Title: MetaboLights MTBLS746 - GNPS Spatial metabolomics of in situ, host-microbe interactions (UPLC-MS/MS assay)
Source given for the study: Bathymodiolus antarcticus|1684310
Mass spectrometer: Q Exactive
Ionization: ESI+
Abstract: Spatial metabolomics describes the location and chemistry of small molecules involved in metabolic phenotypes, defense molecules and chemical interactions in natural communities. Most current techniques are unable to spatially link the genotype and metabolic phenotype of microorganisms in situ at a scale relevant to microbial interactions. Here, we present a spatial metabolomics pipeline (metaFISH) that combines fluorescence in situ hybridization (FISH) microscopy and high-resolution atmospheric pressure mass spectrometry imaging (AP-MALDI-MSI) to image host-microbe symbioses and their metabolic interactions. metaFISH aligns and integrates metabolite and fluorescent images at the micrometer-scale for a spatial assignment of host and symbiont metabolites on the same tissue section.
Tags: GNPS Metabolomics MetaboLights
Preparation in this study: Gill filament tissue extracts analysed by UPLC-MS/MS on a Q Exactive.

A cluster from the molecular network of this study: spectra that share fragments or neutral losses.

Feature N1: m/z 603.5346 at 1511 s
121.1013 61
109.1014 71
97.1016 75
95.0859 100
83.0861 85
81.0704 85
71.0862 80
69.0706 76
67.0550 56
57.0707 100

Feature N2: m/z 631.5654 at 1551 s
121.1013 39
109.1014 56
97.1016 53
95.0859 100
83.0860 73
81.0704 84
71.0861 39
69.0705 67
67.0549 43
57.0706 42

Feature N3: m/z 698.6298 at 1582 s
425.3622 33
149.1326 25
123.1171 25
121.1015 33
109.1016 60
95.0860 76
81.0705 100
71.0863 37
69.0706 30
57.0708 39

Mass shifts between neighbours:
N1 to N2: +28.0308, +C2H4
N2 to N3: +67.0644, +CH9NO2

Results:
N2: Tentative composition C41H75O4+.
N1: Assigned ions: 95.0859 C7H11+, 83.0861 C6H11+, 81.0704 C6H9+, 57.0707 C4H9+. Ion C39H71O4+, likely [M+H-H2O]+ of C39H72O5; structure open. Likely class: Glycerolipids. Confidence 0.90.
N3: triacylglycerol; TG 39:0; C42H80O6; [M+NH4]+.
